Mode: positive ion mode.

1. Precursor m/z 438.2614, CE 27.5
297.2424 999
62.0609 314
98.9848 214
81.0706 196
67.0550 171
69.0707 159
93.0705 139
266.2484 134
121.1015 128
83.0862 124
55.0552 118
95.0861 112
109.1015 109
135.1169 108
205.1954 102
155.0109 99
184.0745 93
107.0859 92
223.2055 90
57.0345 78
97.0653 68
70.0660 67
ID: Peaks explained: 297.2424 C18H33O3+, 98.9848 H4O4P+, 81.0706 C6H9+, 69.0707 C5H9+, 67.0550 C5H7+, 62.0609 C2H8NO+. The ion is C20H41NO7P+. Likely class: Glycerophospholipids. Estimated probability 1.00.

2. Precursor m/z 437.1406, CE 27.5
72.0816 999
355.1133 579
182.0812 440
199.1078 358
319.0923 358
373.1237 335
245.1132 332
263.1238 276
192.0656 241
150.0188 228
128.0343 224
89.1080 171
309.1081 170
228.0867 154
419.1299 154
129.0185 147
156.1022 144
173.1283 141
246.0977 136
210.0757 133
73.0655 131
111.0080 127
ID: Fragments: 182.0812 C9H12NO3+, 72.0816 C4H10N+. Likely formula C16H24N2O12 ([M+H]+, ion C16H25N2O12+). Likely class: Carboxylic acids and derivatives. Estimated probability 0.92.
Ranked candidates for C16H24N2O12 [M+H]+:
53% Rhizoferrin, O=C(O)CC(O)(CC(=O)NCCCCNC(=O)CC(O)(CC(=O)O)C(=O)O)C(=O)O
10% O=C(CC(O)C(C(=O)O)C(=O)O)NCCCCNC(=O)CC(O)C(C(=O)O)C(=O)O
37% not listed

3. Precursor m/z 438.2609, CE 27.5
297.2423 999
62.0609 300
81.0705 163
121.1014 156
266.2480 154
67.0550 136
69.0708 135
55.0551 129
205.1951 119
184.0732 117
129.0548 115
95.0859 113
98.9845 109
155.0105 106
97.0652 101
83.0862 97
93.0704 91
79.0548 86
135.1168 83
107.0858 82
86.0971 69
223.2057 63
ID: Fragment formulas: 297.2423 C18H33O3+, 62.0609 C2H8NO+. The ion is C20H41NO7P+. Likely class: Glycerophospholipids. Estimated probability 1.00.

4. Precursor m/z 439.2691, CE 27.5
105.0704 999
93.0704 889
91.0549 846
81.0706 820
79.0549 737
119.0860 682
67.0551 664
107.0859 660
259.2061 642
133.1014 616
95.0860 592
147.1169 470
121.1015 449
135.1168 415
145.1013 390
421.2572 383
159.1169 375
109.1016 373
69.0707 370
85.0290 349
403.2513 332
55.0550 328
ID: Assigned ions: 105.0704 C8H9+, 93.0704 C7H9+. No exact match. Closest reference: Oxandrolone, CC12COC(=O)CC1CCC1C2CCC2(C)C1CCC2(C)O ([M+H]+ 307.2268), shifted by +132.0423 (+C5H8O4). Ion C24H39O7+, neutral C24H38O7. Treat the relationship as a lead only.

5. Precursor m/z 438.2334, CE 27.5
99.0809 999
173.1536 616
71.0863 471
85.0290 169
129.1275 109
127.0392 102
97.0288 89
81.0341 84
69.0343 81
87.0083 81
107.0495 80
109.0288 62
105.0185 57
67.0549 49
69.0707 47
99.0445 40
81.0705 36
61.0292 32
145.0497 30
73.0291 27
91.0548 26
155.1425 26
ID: Main product ions: 173.1536 C10H21O2+, 99.0809 C6H11O+. Likely formula C19H32O10 ([M+NH4]+, ion C19H36NO10+). Estimated probability 0.97.

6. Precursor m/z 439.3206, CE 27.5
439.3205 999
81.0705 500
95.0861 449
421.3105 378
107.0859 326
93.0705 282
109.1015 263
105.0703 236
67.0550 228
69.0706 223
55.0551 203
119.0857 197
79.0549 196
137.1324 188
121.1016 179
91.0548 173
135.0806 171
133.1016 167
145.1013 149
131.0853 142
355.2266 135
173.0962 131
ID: Assigned ions: 421.3105 C29H41O2+, 95.0861 C7H11+, 81.0705 C6H9+. The ion is C29H43O3+. Estimated probability 1.00.

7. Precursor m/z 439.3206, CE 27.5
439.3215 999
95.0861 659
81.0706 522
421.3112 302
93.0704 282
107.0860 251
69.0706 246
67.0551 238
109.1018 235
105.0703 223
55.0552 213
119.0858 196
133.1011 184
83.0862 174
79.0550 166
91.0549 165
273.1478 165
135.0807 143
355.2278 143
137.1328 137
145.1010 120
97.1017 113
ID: Main product ions: 421.3112 C29H41O2+, 107.0860 C8H11+, 95.0861 C7H11+, 93.0704 C7H9+, 81.0706 C6H9+, 69.0706 C5H9+. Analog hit: enoxolone | CC1(C(=O)O)CCC2(C)CCC3(C)C(=CC(=O)C4C5(C)CCC(O)C(C)(C)C5CCC43C)C2C1 | [M+H-H2O]+ | delta -14.0157 | -CH2. That gives C29H43O3+. The formula is firmer than the structure.

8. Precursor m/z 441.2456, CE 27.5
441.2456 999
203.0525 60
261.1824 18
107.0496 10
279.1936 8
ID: Peaks explained: 261.1824 C15H26NaO2+, 203.0525 C6H12NaO6+, 107.0496 C7H7O+. Likely formula C21H38O8 ([M+Na]+, ion C21H38NaO8+). Estimated probability 0.98.

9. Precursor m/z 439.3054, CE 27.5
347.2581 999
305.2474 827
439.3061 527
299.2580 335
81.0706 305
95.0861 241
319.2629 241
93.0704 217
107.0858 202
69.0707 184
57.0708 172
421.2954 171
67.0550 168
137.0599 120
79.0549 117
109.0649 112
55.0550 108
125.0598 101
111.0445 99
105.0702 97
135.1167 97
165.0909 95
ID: Fragment formulas: 347.2581 C22H35O3+, 305.2474 C20H33O2+. The ion is C25H43O6+. Estimated probability 0.99.

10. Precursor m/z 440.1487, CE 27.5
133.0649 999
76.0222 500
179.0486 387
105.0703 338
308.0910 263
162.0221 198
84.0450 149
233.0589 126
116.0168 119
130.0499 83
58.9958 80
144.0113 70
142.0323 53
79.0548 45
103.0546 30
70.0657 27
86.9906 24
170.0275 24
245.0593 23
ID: Assigned ions: 308.0910 C10H18N3O6S+, 179.0486 C5H11N2O3S+, 162.0221 C5H8NO3S+, 133.0649 C9H9O+, 105.0703 C8H9+, 76.0222 C2H6NS+. Level 3: related to the [M+H]+ ion of S-(4-Hydroxybenzyl)glutathione, NC(CCC(=O)NC(CSCc1ccc(O)cc1)C(=O)NCC(=O)O)C(=O)O, with +C2H2 (+26.0157 Da). So [M+H]+ of C19H25N3O7S. Reads as C2H2 more (two carbons and a double bond). The formula is firmer than the structure.

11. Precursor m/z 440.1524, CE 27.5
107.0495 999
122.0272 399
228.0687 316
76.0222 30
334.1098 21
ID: Unassigned.

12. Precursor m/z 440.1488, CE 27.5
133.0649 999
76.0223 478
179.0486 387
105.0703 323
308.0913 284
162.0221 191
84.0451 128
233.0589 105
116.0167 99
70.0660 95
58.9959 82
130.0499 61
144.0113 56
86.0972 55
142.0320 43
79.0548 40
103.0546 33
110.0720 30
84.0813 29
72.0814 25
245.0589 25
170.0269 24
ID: Assigned ions: 179.0486 C5H11N2O3S+, 133.0649 C9H9O+, 76.0223 C2H6NS+. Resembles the [M+H]+ spectrum of S-(4-Hydroxybenzyl)glutathione (NC(CCC(=O)NC(CSCc1ccc(O)cc1)C(=O)NCC(=O)O)C(=O)O, m/z 414.1329); the precursor differs by +C2H2. That gives C19H25N3O7S ([M+H]+). Most simply C2H2 more (two carbons and a double bond), position undetermined. The link is tentative. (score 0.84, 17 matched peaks).

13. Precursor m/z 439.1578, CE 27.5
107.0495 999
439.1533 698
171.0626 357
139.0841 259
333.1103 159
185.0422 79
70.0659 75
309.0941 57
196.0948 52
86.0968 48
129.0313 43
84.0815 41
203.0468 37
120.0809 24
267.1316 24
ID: Unknown.

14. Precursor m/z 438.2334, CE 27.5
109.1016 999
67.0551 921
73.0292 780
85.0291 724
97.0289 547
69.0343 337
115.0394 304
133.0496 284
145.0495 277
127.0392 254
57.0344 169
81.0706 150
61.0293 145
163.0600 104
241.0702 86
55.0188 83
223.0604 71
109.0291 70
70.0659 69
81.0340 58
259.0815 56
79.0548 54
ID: Likely formula C19H32O10 ([M+NH4]+, ion C19H36NO10+). Likely class: Fatty Acyls. Estimated probability 0.98.
Ranked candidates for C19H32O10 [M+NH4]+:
13% C=CC(CCC=CC)OC1OC(COC2OCC(O)C(O)C2O)C(O)C(O)C1O (in silico)
87% not listed

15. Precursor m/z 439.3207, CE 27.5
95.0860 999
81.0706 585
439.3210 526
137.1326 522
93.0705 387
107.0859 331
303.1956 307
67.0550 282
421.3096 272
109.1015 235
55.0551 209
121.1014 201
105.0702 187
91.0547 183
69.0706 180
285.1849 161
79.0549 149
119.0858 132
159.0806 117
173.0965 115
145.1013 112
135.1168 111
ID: The ion is C29H43O3+. Estimated probability 0.98.
Ranked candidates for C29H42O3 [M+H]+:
9% C=C(C)C(C=CC(C)C1CCC2=C3C(=O)C4OC45CC(O)CCC5(C)C3CCC21C)CC
6% C=C(C)C(C=CC(C)C1CCC2C1(C)CCC1C23C=CC2(CC(=O)CCC12C)OO3)CC (in silico)
85% not listed

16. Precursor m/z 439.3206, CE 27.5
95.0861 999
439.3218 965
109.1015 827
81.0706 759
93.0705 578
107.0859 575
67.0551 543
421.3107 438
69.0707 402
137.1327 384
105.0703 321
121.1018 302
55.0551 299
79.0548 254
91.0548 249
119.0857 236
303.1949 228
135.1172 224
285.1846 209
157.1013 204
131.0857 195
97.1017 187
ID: Peaks explained: 109.1015 C8H13+, 107.0859 C8H11+, 95.0861 C7H11+, 93.0705 C7H9+, 81.0706 C6H9+, 67.0551 C5H7+. Level 3: related to the [M+H-H2O]+ ion of enoxolone, CC1(C(=O)O)CCC2(C)CCC3(C)C(=CC(=O)C4C5(C)CCC(O)C(C)(C)C5CCC43C)C2C1, with -CH2 (-14.0157 Da). That gives C29H43O3+. The formula is firmer than the structure.

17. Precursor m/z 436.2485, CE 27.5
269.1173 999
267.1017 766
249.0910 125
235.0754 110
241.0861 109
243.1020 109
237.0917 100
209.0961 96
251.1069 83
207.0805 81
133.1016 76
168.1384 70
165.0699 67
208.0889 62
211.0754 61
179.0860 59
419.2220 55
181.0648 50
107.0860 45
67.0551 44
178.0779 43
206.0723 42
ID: Fragments: 269.1173 C17H17O3+, 267.1017 C17H15O3+. Best ion formula, uncertain: C27H34NO4+. Estimated probability 0.82.

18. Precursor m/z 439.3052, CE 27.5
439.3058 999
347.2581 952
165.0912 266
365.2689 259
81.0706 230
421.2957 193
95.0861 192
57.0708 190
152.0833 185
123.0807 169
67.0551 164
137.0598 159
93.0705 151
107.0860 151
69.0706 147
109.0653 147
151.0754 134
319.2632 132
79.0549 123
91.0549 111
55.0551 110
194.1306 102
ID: The ion is C25H43O6+. Estimated probability 0.99.

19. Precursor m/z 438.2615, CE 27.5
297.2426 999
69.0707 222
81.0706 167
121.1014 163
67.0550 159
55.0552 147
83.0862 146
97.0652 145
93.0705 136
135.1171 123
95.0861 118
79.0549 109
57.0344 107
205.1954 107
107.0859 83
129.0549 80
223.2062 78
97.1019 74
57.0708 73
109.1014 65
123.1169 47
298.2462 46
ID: Level 3: LPE 15:1 | C20H40NO7P | [M+H]+. The chain is known only by its carbons and double bonds.

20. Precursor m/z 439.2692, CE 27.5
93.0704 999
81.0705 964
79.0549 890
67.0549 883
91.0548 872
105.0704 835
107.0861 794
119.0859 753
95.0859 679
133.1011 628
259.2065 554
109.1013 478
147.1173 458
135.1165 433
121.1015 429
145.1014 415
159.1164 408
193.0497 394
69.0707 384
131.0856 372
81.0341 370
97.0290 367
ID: Fragments: 105.0704 C8H9+, 93.0704 C7H9+, 91.0548 C7H7+, 81.0705 C6H9+, 79.0549 C6H7+, 67.0549 C5H7+. Best ion formula, uncertain: C24H39O7+. Estimated probability 0.77.

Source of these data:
Organism listed for the study: Cucurbita moschata
Mass spectrometer: Q Exactive
Project: Reference metabolome of Cucurbita moschata, several tissues, redundant spectra removed
